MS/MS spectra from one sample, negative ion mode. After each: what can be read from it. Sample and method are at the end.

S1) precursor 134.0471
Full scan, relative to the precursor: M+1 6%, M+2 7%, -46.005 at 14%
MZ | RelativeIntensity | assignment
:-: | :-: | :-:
134.047 | 100 | C5H4N5- (precursor)
107.036 | 55 | C4H3N4-
99.925 | 39 | 
92.025 | 19 | C4H2N3-
50.958 | 17 | 
54.901 | 15 | 
Interpretation: Ion formula C5H4N5-; adduct and structure open. Retention time: 295 s. Energy setting: 35.

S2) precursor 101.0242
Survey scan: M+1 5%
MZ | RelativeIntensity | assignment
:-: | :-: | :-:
59.013 | 100 | C2H3O2-
57.034 | 12 | C3H5O-
92.897 | 9 | 
52.960 | 9 | 
69.893 | 8 | 
77.061 | 7 | 
Interpretation: Ion C4H5O3-, likely [M-H]- of C4H6O3; structure open. Retention time: 297 s. Energy setting: 35.

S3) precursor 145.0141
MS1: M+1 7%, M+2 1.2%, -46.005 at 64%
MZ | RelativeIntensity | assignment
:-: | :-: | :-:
59.014 | 100 | C2H3O2-
101.024 | 82 | C4H5O3-
57.034 | 42 | C3H5O-
94.969 | 14 | 
Interpretation: Ion formula C5H5O5-; adduct and structure open. Retention time: 298 s. Energy setting: 35.

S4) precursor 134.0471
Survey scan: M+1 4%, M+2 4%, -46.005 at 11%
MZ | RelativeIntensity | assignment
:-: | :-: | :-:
134.047 | 100 | C5H4N5- (precursor)
107.036 | 41 | C4H3N4-
99.925 | 18 | 
92.025 | 18 | C4H2N3-
121.026 | 11 | 
112.147 | 11 | 
Interpretation: Ion formula C5H4N5-; adduct and structure open. Retention time: 300 s. Energy setting: 35.

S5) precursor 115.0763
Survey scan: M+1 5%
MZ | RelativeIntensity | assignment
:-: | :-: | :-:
71.013 | 100 | C3H3O2-
115.076 | 68 | C6H11O2- (precursor)
71.050 | 56 | C4H7O-
75.891 | 54 | 
109.150 | 50 | 
Interpretation: Ion formula C6H11O2-; adduct and structure open. Retention time: 301 s. Energy setting: 35.

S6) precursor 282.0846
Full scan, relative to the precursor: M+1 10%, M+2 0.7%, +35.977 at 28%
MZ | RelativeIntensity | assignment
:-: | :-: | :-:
150.042 | 100 | C5H4N5O- from *n1cnc2c(=O)nc(N)[nH]c21
133.015 | 33 | 
282.084 | 12 | C10H12N5O5- (precursor)
126.031 | 8 | C4H4N3O2-
108.020 | 5 | C4H2N3O-
107.036 | 5 | C4H3N4-
Interpretation: Level 2: Guanosine | C10H13N5O5 | [M-H]- | Nc1nc(=O)c2ncn(C3OC(CO)C(O)C3O)c2[nH]1. (Nucleosides, nucleotides, and analogues / Purine nucleosides). Retention time: 301 s. Energy setting: 35.

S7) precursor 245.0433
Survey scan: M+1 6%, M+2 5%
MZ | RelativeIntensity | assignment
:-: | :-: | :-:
78.959 | 100 | O3P-
152.995 | 53 | C3H6O5P-
245.043 | 32 | C6H14O8P- (precursor)
59.014 | 32 | C2H3O2-
171.006 | 22 | C3H8O6P-
96.969 | 9 | H2O4P-
94.925 | 4 | 
Interpretation: Ion formula C6H14O8P-; adduct and structure open. Class: Organic phosphoric acids and derivatives. Retention time: 304 s. Energy setting: 35.

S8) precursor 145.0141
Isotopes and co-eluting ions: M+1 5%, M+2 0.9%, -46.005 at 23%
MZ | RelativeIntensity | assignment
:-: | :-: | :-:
59.014 | 100 | C2H3O2-
101.024 | 90 | C4H5O3-
57.034 | 38 | C3H5O-
114.029 | 14 | 
Interpretation: Ion formula C5H5O5-; adduct and structure open. Retention time: 309 s. Energy setting: 35.

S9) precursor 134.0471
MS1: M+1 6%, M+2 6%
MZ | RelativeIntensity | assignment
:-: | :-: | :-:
134.047 | 100 | C5H4N5- (precursor)
107.036 | 56 | C4H3N4-
99.925 | 21 | 
92.025 | 16 | C4H2N3-
132.121 | 15 | 
68.971 | 12 | 
Interpretation: Ion C5H4N5-, likely [M-H]- of C5H5N5; structure open. Retention time: 311 s. Energy setting: 35.
Possible structures for C5H5N5 [M-H]- (probability): 0.49 Adenine, Nc1nc[nH]c2ncnc1-2 | 0.51 other

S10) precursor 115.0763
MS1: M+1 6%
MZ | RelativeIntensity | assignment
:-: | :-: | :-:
115.076 | 100 | C6H11O2- (precursor)
71.013 | 76 | C3H3O2-
71.050 | 67 | C4H7O-
109.089 | 63 | 
55.075 | 55 | 
Interpretation: Ion formula C6H11O2-; adduct and structure open. Retention time: 312 s. Energy setting: 35.

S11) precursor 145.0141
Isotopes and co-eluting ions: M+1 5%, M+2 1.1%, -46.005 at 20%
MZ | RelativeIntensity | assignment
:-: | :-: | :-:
59.014 | 100 | C2H3O2-
101.024 | 86 | C4H5O3-
57.034 | 64 | C3H5O-
83.050 | 21 | 
73.029 | 19 | C3H5O2-
Interpretation: Ion formula C5H5O5-; adduct and structure open. Retention time: 314 s. Energy setting: 35.

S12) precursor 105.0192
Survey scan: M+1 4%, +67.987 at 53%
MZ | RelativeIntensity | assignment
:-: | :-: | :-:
59.014 | 100 | C2H3O2-
Interpretation: Ion formula C3H5O4-; adduct and structure open. Retention time: 315 s. Energy setting: 35.

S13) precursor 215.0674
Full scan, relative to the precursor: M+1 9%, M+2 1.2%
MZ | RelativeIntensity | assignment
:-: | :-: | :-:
141.066 | 100 | C6H9N2O2-
185.056 | 91 | C7H9N2O4-
153.066 | 56 | C7H9N2O2-
82.029 | 55 | C4H4NO-
85.040 | 18 | C3H5N2O-
215.067 | 15 | C8H11N2O5- (precursor)
128.035 | 12 | C5H6NO3-
59.013 | 11 | C2H3O2-
113.035 | 10 | C4H5N2O2-
171.077 | 10 | C7H11N2O3-
179.056 | 8 | 
84.045 | 8 | C4H6NO-
113.072 | 8 | C5H9N2O-
161.045 | 7 | C6H9O5-
117.019 | 6 | C4H5O4-
126.056 | 6 | C6H8NO2-
70.030 | 5 | C3H4NO-
73.029 | 5 | C3H5O2-
169.062 | 5 | C7H9N2O3-
167.046 | 5 | C7H7N2O3-
112.040 | 4 | C5H6NO2-
111.056 | 4 | C5H7N2O-
Interpretation: Ion formula C8H11N2O5-; adduct and structure open. Class: Carboxylic acids and derivatives. Retention time: 316 s. Energy setting: 35.

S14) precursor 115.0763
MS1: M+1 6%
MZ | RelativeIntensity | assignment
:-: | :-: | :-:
71.050 | 100 | C4H7O-
115.076 | 99 | C6H11O2- (precursor)
71.013 | 86 | C3H3O2-
106.081 | 83 | 
Interpretation: Ion formula C6H11O2-; adduct and structure open. Retention time: 317 s. Energy setting: 35.

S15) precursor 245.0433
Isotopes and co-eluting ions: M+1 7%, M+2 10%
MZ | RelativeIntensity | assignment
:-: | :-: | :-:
78.959 | 100 | O3P-
152.995 | 63 | C3H6O5P-
245.043 | 35 | C6H14O8P- (precursor)
59.014 | 29 | C2H3O2-
171.006 | 25 | C3H8O6P-
101.024 | 15 | C4H5O3-
119.034 | 12 | C4H7O4-
96.969 | 9 | H2O4P-
89.024 | 7 | C3H5O3-
94.925 | 6 | 
102.056 | 5 | 
128.035 | 5 | 
71.013 | 5 | C3H3O2-
Interpretation: Ion formula C6H14O8P-; adduct and structure open. Class: Organic phosphoric acids and derivatives. Retention time: 317 s. Energy setting: 35.

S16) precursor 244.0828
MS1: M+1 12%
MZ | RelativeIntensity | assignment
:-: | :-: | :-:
102.056 | 100 | C4H8NO2-
59.014 | 89 | C2H3O2-
128.035 | 78 | C5H6NO3-
115.039 | 57 | C5H7O3-
61.988 | 38 | 
146.045 | 32 | C5H8NO4-
78.958 | 30 | 
94.924 | 29 | 
119.034 | 19 | C4H7O4-
108.901 | 15 | 
152.996 | 14 | 
92.927 | 12 | 
71.050 | 11 | C4H7O-
76.072 | 10 | 
79.990 | 10 | 
240.913 | 10 | 
79.018 | 9 | C5H3O-
Interpretation: Ion formula C10H14NO6-; adduct and structure open. Retention time: 320 s. Energy setting: 35.

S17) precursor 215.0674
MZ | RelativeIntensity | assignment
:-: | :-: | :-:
141.066 | 100 | C6H9N2O2-
185.056 | 99 | C7H9N2O4-
117.019 | 88 | C4H5O4-
73.029 | 72 | C3H5O2-
82.029 | 44 | C4H4NO-
206.191 | 41 | 
128.035 | 38 | C5H6NO3-
163.965 | 38 | 
59.013 | 36 | C2H3O2-
61.885 | 34 | 
53.024 | 32 | 
51.040 | 30 | 
Interpretation: Ion formula C8H11N2O5-; adduct and structure open. Retention time: 321 s. Energy setting: 35.
Possible structures for C8H12N2O5 [M-H]- (probability): 0.14 O=C1CCC(C(=O)NC(CO)C(=O)O)N1 | 0.86 other

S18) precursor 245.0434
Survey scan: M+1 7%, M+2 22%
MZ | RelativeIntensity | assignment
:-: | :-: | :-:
59.014 | 100 | C2H3O2-
78.959 | 38 | O3P-
152.995 | 35 | C3H6O5P-
101.024 | 21 | C4H5O3-
108.901 | 17 | 
245.043 | 14 | C6H14O8P- (precursor)
171.006 | 13 | C3H8O6P-
119.034 | 12 | C4H7O4-
166.983 | 11 | 
173.209 | 9 | 
94.873 | 9 | 
92.927 | 8 | 
90.970 | 7 | 
Interpretation: Ion formula C6H14O8P-; adduct and structure open. Retention time: 323 s. Energy setting: 35.

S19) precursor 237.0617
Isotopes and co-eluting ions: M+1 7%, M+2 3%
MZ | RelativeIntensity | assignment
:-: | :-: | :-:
87.008 | 100 | C3H3O3-
59.013 | 18 | C2H3O2-
79.957 | 10 | 
129.019 | 10 | C5H5O4-
57.034 | 9 | C3H5O-
124.166 | 5 | 
85.029 | 5 | C4H5O2-
110.128 | 4 | 
183.074 | 4 | 
179.914 | 4 | 
85.880 | 4 | 
147.969 | 4 | 
Interpretation: Ion C8H13O8-, likely [M-H]- of C8H14O8; structure open. Retention time: 325 s. Energy setting: 35.
Possible structures for C8H14O8 [M-H]- (probability): 0.52 O=C(O)C(=O)CC(O)C(O)C(O)C(O)CO | 0.26 3-Deoxy-manno-oct-2-ulosonic acid, O=C(O)C1(O)CC(O)C(O)C(C(O)CO)O1 | 0.22 other

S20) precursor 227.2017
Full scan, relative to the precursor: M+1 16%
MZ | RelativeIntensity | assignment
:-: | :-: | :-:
227.201 | 100 | C14H27O2- (precursor)
59.014 | 33 | C2H3O2-
150.821 | 7 | 
139.943 | 6 | 
107.890 | 6 | 
96.098 | 6 | 
193.956 | 6 | 
Interpretation: Ion formula C14H27O2-; adduct and structure open. Retention time: 327 s. Energy setting: 35.

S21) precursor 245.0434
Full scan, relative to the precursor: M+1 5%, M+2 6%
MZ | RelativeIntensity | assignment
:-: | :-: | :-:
59.014 | 100 | C2H3O2-
78.959 | 86 | O3P-
152.995 | 67 | C3H6O5P-
245.043 | 36 | C6H14O8P- (precursor)
171.006 | 23 | C3H8O6P-
108.901 | 23 | 
166.983 | 22 | 
59.015 | 15 | 
93.130 | 13 | 
94.925 | 12 | 
136.132 | 11 | 
208.793 | 11 | 
76.991 | 11 | 
168.075 | 10 | 
115.089 | 10 | 
96.969 | 10 | H2O4P-
Interpretation: Ion formula C6H14O8P-; adduct and structure open. Class: Organic phosphoric acids and derivatives. Retention time: 329 s. Energy setting: 35.

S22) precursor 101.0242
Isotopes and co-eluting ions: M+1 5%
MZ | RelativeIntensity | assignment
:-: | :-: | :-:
59.013 | 100 | C2H3O2-
57.034 | 15 | C3H5O-
50.908 | 11 | 
55.946 | 10 | 
56.987 | 9 | 
Interpretation: Ion formula C4H5O3-; adduct and structure open. Retention time: 329 s. Energy setting: 35.

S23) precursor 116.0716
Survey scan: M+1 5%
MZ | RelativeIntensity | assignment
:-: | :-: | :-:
116.071 | 100 | C5H10NO2- (precursor)
73.029 | 6 | C3H5O2-
72.045 | 4 | C3H6NO-
59.013 | 3 | C2H3O2-
98.024 | 3 | 
78.068 | 3 | 
97.071 | 3 | 
Interpretation: Ion C5H10NO2-, likely [M-H]- of C5H11NO2; structure open. Retention time: 330 s. Energy setting: 35.
Possible structures for C5H11NO2 [M-H]- (probability): 0.16 VALINE, CC(C)C(N)C(=O)O | 0.84 other

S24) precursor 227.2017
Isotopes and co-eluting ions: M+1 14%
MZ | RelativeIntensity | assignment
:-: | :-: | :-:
227.201 | 100 | C14H27O2- (precursor)
59.013 | 36 | C2H3O2-
196.201 | 7 | 
104.946 | 7 | 
80.038 | 6 | 
214.049 | 6 | 
176.950 | 6 | 
Interpretation: Ion formula C14H27O2-; adduct and structure open. Retention time: 332 s. Energy setting: 35.

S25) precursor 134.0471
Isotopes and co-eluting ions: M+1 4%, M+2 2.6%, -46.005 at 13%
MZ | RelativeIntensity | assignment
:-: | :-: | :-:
134.047 | 100 | C5H4N5- (precursor)
107.036 | 41 | C4H3N4-
92.025 | 23 | C4H2N3-
60.032 | 21 | 
66.944 | 18 | 
Interpretation: Ion formula C5H4N5-; adduct and structure open. Retention time: 333 s. Energy setting: 35.

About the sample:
Sample origin: Vibrio cholerae
Mass spectrometer: Thermo Fusion Orbitrap
Study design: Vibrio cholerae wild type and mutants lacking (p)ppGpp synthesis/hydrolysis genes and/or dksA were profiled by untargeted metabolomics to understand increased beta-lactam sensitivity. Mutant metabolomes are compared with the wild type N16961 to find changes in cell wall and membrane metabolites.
Method: hilic neg
Material: bacterial cells
Strain: N16961 background
This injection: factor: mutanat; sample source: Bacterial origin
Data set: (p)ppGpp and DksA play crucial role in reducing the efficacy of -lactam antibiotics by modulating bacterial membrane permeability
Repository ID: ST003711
